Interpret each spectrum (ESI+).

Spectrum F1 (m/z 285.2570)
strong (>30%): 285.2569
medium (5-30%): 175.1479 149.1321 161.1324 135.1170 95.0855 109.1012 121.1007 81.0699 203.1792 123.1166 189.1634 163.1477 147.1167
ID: Ion formula C21H33+; adduct and structure open. Class: Steroids and steroid derivatives. Confidence 1.00. Eluted at 377 s.
Peaks: 285.2569 C21H33+ (precursor); 203.1792 C15H23+ loss of C6H10; 189.1634 C14H21+ loss of C7H12; 175.1479 C13H19+ loss of C8H14; 163.1477 C12H19+ loss of C9H14; 161.1324 C12H17+ loss of C9H16; 149.1321 C11H17+ loss of C10H16; 147.1167 C11H15+ loss of C10H18; 135.1170 C10H15+ loss of C11H18; 123.1166 C9H15+ loss of C12H18; 121.1007 C9H13+ loss of C12H20; 109.1012 C8H13+ loss of C13H20; 95.0855 C7H11+ loss of C14H22; 81.0699 C6H9+
Candidates, with the chance of each: 0.46 pregnanediol, CC(O)C1CCC2C3CCC4CC(O)CCC4(C)C3CCC12C as [M+H-2H2O]+; 0.04 5alpha-pregnene-3beta-ol, C=CC1CCC2C3CCC4CC(O)CCC4(C)C3CCC12C as [M+H-H2O]+; 0.50 something else

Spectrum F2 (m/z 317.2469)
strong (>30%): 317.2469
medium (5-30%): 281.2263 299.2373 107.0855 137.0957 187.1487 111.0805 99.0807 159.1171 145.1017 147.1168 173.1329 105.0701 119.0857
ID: Ion C21H33O2+, likely [M+H]+ of C21H32O2; structure open. Class: Steroids and steroid derivatives. Confidence 0.82. Eluted at 366 s.
Peaks: 317.2469 C21H33O2+ (precursor); 299.2373 C21H31O+ loss of H2O; 281.2263 C21H29+ loss of 2 H2O; 187.1487 C14H19+ loss of C7H14O2; 173.1329 C13H17+ loss of C8H16O2; 159.1171 C12H15+ loss of C9H18O2; 147.1168 C11H15+ loss of C10H18O2; 145.1017 C11H13+ loss of C10H20O2; 137.0957 C9H13O+ loss of C12H20O; 119.0857 C9H11+ loss of C12H22O2; 111.0805 C7H11O+; 107.0855 C8H11+; 105.0701 C8H9+; 99.0807 C6H11O+
Candidates for C21H32O2 [M+H]+, with the chance of each: 0.36 5beta-pregnan-3,20-dione, CC(=O)C1CCC2C3CCC4CC(=O)CCC4(C)C3CCC12C; 0.11 CC1=C2CC(O)CCC2(C)C2CCC3(C)C(=O)C(C)CC3C2C1; 0.05 CC1=C2CCC3C(CCC4(C)C3CCC4(C)O)C2(C)CCC1=O; 0.04 Aglawone, CC=C1C(=O)CC2C3CCC4CC(O)CCC4(C)C3CCC12C; 0.04 CC(=O)C1(C)CCC2C3CCC4CC(O)CCC45C(CC21C)C35; 0.40 something else

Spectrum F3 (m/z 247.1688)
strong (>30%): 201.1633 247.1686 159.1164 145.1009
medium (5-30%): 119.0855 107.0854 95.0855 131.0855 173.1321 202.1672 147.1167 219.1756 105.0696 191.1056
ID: Ion formula C16H23O2+; adduct and structure open. Confidence 1.00. Eluted at 386 s.
Peaks: 247.1686 C16H23O2+ (precursor); 201.1633 C15H21+ loss of CH2O2; 191.1056 C12H15O2+ loss of C4H8; 173.1321 C13H17+ loss of C3H6O2; 159.1164 C12H15+ loss of C4H8O2; 147.1167 C11H15+ loss of C5H8O2; 145.1009 C11H13+ loss of C5H10O2; 131.0855 C10H11+ loss of C6H12O2; 119.0855 C9H11+ loss of C7H12O2; 107.0854 C8H11+ loss of C8H12O2; 105.0696 C8H9+ loss of C8H14O2; 95.0855 C7H11+ loss of C9H12O2

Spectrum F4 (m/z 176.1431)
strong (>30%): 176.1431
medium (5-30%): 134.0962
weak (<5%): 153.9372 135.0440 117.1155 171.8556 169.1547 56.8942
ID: Ion formula C12H18N+; adduct and structure open. Confidence 0.99. Eluted at 427 s.
Peaks: 176.1431 C12H18N+ (precursor); 134.0962 C9H12N+ loss of C3H6

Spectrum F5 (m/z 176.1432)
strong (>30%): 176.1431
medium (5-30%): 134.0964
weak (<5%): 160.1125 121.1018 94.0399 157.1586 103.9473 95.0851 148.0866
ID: Ion formula C12H18N+; adduct and structure open. Confidence 0.96. Eluted at 450 s.
Peaks: 176.1431 C12H18N+ (precursor); 160.1125 C11H14N+ loss of CH4; 134.0964 C9H12N+ loss of C3H6; 121.1018 C9H13+ loss of C3H5N; 95.0851 C7H11+ loss of C5H7N

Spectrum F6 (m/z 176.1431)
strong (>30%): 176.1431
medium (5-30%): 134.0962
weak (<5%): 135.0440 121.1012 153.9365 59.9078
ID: Ion formula C12H18N+; adduct and structure open. Confidence 0.99. Eluted at 479 s.
Peaks: 176.1431 C12H18N+ (precursor); 134.0962 C9H12N+ loss of C3H6; 121.1012 C9H13+ loss of C3H5N

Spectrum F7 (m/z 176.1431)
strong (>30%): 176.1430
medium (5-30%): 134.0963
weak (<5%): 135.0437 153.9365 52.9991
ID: Ion formula C12H18N+; adduct and structure open. Confidence 0.99. Eluted at 461 s.
Peaks: 176.1430 C12H18N+ (precursor); 134.0963 C9H12N+ loss of C3H6

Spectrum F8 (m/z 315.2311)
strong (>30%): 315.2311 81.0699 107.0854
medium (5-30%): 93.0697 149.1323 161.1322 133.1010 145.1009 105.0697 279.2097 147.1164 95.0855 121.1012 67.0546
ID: Ion formula C21H31O2+; adduct and structure open. Class: Steroids and steroid derivatives. Confidence 1.00. Eluted at 387 s.
Peaks: 315.2311 C21H31O2+ (precursor); 279.2097 C21H27+ loss of 2 H2O; 161.1322 C12H17+ loss of C9H14O2; 149.1323 C11H17+ loss of C10H14O2; 147.1164 C11H15+ loss of C10H16O2; 145.1009 C11H13+ loss of C10H18O2; 133.1010 C10H13+ loss of C11H18O2; 121.1012 C9H13+ loss of C12H18O2; 107.0854 C8H11+; 105.0697 C8H9+; 95.0855 C7H11+; 93.0697 C7H9+; 81.0699 C6H9+; 67.0546 C5H7+

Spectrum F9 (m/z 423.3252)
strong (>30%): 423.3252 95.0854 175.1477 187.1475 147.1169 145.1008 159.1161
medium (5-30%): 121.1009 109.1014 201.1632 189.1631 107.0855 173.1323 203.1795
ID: Ion formula C29H43O2+; adduct and structure open. Confidence 1.00. Eluted at 358 s.
Peaks: 423.3252 C29H43O2+ (precursor); 203.1795 C15H23+; 201.1632 C15H21+; 189.1631 C14H21+; 187.1475 C14H19+; 175.1477 C13H19+; 173.1323 C13H17+; 159.1161 C12H15+; 147.1169 C11H15+; 145.1008 C11H13+; 121.1009 C9H13+; 109.1014 C8H13+; 107.0855 C8H11+; 95.0854 C7H11+

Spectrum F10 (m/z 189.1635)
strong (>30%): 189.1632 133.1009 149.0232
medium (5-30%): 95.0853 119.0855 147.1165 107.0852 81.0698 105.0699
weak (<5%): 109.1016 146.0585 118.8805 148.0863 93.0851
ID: Ion formula C14H21+; adduct and structure open. Confidence 1.00. Eluted at 361 s.
Peaks: 189.1632 C14H21+ (precursor); 147.1165 C11H15+ loss of C3H6; 133.1009 C10H13+ loss of C4H8; 119.0855 C9H11+ loss of C5H10; 109.1016 C8H13+ loss of C6H8; 107.0852 C8H11+ loss of C6H10; 105.0699 C8H9+ loss of C6H12; 95.0853 C7H11+ loss of C7H10; 81.0698 C6H9+ loss of C8H12

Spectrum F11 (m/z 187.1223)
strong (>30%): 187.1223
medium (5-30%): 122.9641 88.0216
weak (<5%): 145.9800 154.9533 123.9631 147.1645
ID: Unassigned. Eluted at 509 s.

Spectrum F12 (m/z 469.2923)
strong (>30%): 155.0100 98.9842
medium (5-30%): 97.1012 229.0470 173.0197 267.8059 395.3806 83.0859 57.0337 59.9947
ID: Lipid LPG O-16:1 (C22H45O8P, [M+H]+); chains and positions are not fixed. Confidence 0.90. Eluted at 394 s.
Peaks: 229.0470 C6H14O7P+; 173.0197 C3H10O6P+; 155.0100 C3H8O5P+; 98.9842 H4O4P+; 97.1012 C7H13+; 83.0859 C6H11+; 57.0337 C3H5O+

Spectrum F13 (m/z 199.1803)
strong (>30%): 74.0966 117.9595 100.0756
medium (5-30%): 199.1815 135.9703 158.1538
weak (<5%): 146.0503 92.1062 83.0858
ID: Ion C11H23N2O+, likely [M+H]+ of C11H22N2O; structure open. Confidence 0.99. Eluted at 553 s.
Peaks: 199.1815 C11H23N2O+ (precursor); 158.1538 C9H20NO+ loss of C2H3N; 100.0756 C5H10NO+ loss of C6H13N; 74.0966 C4H12N+ loss of C7H11NO
Candidates for C11H22N2O [M+H]+, with the chance of each: 0.35 3-cyclohexyl-1,1-diethylurea, CCN(CC)C(=O)NC1CCCCC1; 0.65 something else

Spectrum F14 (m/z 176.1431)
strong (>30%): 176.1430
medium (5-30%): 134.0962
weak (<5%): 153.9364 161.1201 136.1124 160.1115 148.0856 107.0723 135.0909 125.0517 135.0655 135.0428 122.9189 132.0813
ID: Ion formula C12H18N+; adduct and structure open. Confidence 1.00. Eluted at 533 s.
Peaks: 176.1430 C12H18N+ (precursor); 160.1115 C11H14N+ loss of CH4; 136.1124 C9H14N+ loss of C3H4; 134.0962 C9H12N+ loss of C3H6

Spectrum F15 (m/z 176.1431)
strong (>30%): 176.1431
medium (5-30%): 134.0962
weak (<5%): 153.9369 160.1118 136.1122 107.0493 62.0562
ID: Ion formula C12H18N+; adduct and structure open. Confidence 1.00. Eluted at 520 s.
Peaks: 176.1431 C12H18N+ (precursor); 160.1118 C11H14N+ loss of CH4; 136.1122 C9H14N+ loss of C3H4; 134.0962 C9H12N+ loss of C3H6

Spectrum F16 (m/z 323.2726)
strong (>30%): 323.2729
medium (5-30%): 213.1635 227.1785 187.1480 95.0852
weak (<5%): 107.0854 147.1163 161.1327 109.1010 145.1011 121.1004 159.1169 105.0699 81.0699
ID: Ion formula C24H35+; adduct and structure open. Confidence 0.94. Eluted at 395 s.
Peaks: 323.2729 C24H35+ (precursor); 227.1785 C17H23+ loss of C7H12; 213.1635 C16H21+ loss of C8H14; 187.1480 C14H19+ loss of C10H16; 161.1327 C12H17+ loss of C12H18; 159.1169 C12H15+ loss of C12H20; 147.1163 C11H15+ loss of C13H20; 145.1011 C11H13+ loss of C13H22; 121.1004 C9H13+; 109.1010 C8H13+; 107.0854 C8H11+; 105.0699 C8H9+; 95.0852 C7H11+; 81.0699 C6H9+

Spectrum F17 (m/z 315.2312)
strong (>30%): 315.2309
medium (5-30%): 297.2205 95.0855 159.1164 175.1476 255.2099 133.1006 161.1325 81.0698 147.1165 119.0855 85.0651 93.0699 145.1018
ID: Ion formula C21H31O2+; adduct and structure open. Confidence 0.99. Eluted at 355 s.
Peaks: 315.2309 C21H31O2+ (precursor); 297.2205 C21H29O+ loss of H2O; 255.2099 C19H27+ loss of C2H4O2; 175.1476 C13H19+ loss of C8H12O2; 161.1325 C12H17+ loss of C9H14O2; 159.1164 C12H15+ loss of C9H16O2; 147.1165 C11H15+ loss of C10H16O2; 145.1018 C11H13+ loss of C10H18O2; 133.1006 C10H13+ loss of C11H18O2; 119.0855 C9H11+ loss of C12H20O2; 95.0855 C7H11+; 93.0699 C7H9+; 85.0651 C5H9O+; 81.0698 C6H9+

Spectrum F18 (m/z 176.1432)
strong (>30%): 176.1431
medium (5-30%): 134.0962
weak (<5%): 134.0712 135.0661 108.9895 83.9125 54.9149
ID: Ion formula C12H18N+; adduct and structure open. Confidence 0.94. Eluted at 560 s.
Peaks: 176.1431 C12H18N+ (precursor); 134.0962 C9H12N+ loss of C3H6

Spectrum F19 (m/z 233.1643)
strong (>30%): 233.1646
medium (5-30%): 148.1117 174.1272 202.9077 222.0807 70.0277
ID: Ion formula C14H21N2O+; adduct and structure open. Confidence 0.93. Eluted at 549 s.
Peaks: 233.1646 C14H21N2O+ (precursor); 174.1272 C12H16N+ loss of C2H5NO; 148.1117 C10H14N+ loss of C4H7NO; 70.0277 C3H4NO+ loss of C11H17N

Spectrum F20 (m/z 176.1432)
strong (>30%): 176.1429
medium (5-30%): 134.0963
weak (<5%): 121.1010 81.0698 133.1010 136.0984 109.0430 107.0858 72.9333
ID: Ion formula C12H18N+; adduct and structure open. Confidence 0.99. Eluted at 414 s.
Peaks: 176.1429 C12H18N+ (precursor); 134.0963 C9H12N+ loss of C3H6; 133.1010 C10H13+ loss of C2H5N; 121.1010 C9H13+ loss of C3H5N; 107.0858 C8H11+ loss of C4H7N; 81.0698 C6H9+ loss of C6H9N

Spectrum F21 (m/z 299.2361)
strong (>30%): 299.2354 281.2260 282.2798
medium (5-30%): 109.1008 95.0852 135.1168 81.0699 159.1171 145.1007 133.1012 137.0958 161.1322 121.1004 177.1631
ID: Ion formula C21H31O+; adduct and structure open. Class: Steroids and steroid derivatives. Confidence 1.00. Eluted at 380 s.
Peaks: 299.2354 C21H31O+ (precursor); 281.2260 C21H29+ loss of H2O; 177.1631 C13H21+ loss of C8H10O; 161.1322 C12H17+ loss of C9H14O; 159.1171 C12H15+ loss of C9H16O; 145.1007 C11H13+ loss of C10H18O; 137.0958 C9H13O+ loss of C12H18; 135.1168 C10H15+ loss of C11H16O; 133.1012 C10H13+ loss of C11H18O; 121.1004 C9H13+ loss of C12H18O; 109.1008 C8H13+ loss of C13H18O; 95.0852 C7H11+; 81.0699 C6H9+
Candidates, with the chance of each: 0.15 5beta-pregnan-3,20-dione, CC(=O)C1CCC2C3CCC4CC(=O)CCC4(C)C3CCC12C as [M+H-H2O]+; 0.04 C=C1CCCCC1=CC=C1CCCC2(C)C(C(C)=O)CCC12 as [M+H]+; 0.03 CC(=O)C1(O)CCC2C3CCC4CCC=CC4(C)C3CCC21C as [M+H-H2O]+; 0.78 something else

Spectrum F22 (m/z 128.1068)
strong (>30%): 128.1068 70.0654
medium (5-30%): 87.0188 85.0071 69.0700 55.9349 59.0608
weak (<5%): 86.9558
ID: Ion formula C7H14NO+; adduct and structure open. Confidence 0.97. Eluted at 431 s.
Peaks: 128.1068 C7H14NO+ (precursor); 70.0654 C4H8N+ loss of C3H6O; 69.0700 C5H9+ loss of C2H5NO

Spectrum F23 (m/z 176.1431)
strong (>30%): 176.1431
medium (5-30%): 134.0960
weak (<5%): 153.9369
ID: Ion formula C12H18N+; adduct and structure open. Confidence 0.99. Eluted at 572 s.
Peaks: 176.1431 C12H18N+ (precursor); 134.0960 C9H12N+ loss of C3H6

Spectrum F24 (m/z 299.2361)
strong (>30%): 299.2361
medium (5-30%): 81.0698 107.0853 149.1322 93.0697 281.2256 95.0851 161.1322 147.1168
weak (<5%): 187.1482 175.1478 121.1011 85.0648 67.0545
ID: Ion formula C21H31O+; adduct and structure open. Class: Steroids and steroid derivatives. Confidence 1.00. Eluted at 449 s.
Peaks: 299.2361 C21H31O+ (precursor); 281.2256 C21H29+ loss of H2O; 187.1482 C14H19+ loss of C7H12O; 175.1478 C13H19+ loss of C8H12O; 161.1322 C12H17+ loss of C9H14O; 149.1322 C11H17+ loss of C10H14O; 147.1168 C11H15+ loss of C10H16O; 121.1011 C9H13+ loss of C12H18O; 107.0853 C8H11+ loss of C13H20O; 95.0851 C7H11+; 93.0697 C7H9+; 85.0648 C5H9O+; 81.0698 C6H9+; 67.0545 C5H7+

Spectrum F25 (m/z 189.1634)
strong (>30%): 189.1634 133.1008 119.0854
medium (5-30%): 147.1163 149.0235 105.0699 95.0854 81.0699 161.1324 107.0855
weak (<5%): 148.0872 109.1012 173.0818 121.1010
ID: Ion formula C14H21+; adduct and structure open. Confidence 1.00. Eluted at 382 s.
Peaks: 189.1634 C14H21+ (precursor); 161.1324 C12H17+ loss of C2H4; 147.1163 C11H15+ loss of C3H6; 133.1008 C10H13+ loss of C4H8; 121.1010 C9H13+ loss of C5H8; 119.0854 C9H11+ loss of C5H10; 109.1012 C8H13+ loss of C6H8; 107.0855 C8H11+ loss of C6H10; 105.0699 C8H9+ loss of C6H12; 95.0854 C7H11+ loss of C7H10; 81.0699 C6H9+ loss of C8H12
Candidates for C14H22O [M+H-H2O]+, with the chance of each: 0.09 C=C(C)C1CCC2(C)CCC(O)C=C2C1; 0.03 CC1(O)CCC2C=CCC3C(C21)C3(C)C (in silico); 0.03 CC1=CC2(C=CC(C)O2)C(C(C)C)CC1; 0.85 something else

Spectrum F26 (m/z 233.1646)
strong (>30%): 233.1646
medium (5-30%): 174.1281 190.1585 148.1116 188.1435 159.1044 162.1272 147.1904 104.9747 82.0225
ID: Ion formula C14H21N2O+; adduct and structure open. Confidence 0.97. Eluted at 534 s.
Peaks: 233.1646 C14H21N2O+ (precursor); 190.1585 C13H20N+ loss of HNCO; 188.1435 C13H18N+ loss of CH3NO; 174.1281 C12H16N+ loss of C2H5NO; 162.1272 C11H16N+ loss of C3H5NO; 159.1044 C11H13N+•; 148.1116 C10H14N+ loss of C4H7NO

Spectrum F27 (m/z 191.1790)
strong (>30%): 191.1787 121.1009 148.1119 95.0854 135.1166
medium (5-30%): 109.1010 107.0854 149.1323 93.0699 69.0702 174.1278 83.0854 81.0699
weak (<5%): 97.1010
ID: Ion formula C14H23+; adduct and structure open. Confidence 1.00. Eluted at 448 s.
Peaks: 191.1787 C14H23+ (precursor); 149.1323 C11H17+ loss of C3H6; 135.1166 C10H15+ loss of C4H8; 121.1009 C9H13+ loss of C5H10; 109.1010 C8H13+ loss of C6H10; 107.0854 C8H11+ loss of C6H12; 97.1010 C7H13+ loss of C7H10; 95.0854 C7H11+ loss of C7H12; 93.0699 C7H9+ loss of C7H14; 83.0854 C6H11+ loss of C8H12; 81.0699 C6H9+ loss of C8H14; 69.0702 C5H9+ loss of C9H14

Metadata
Organism: Rattus
Mass spectrometer: Q Exactive
Preparation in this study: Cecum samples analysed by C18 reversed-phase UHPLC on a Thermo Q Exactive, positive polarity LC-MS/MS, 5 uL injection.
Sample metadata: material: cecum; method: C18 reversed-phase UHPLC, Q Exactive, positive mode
Dataset: SEED - Rat Cecum
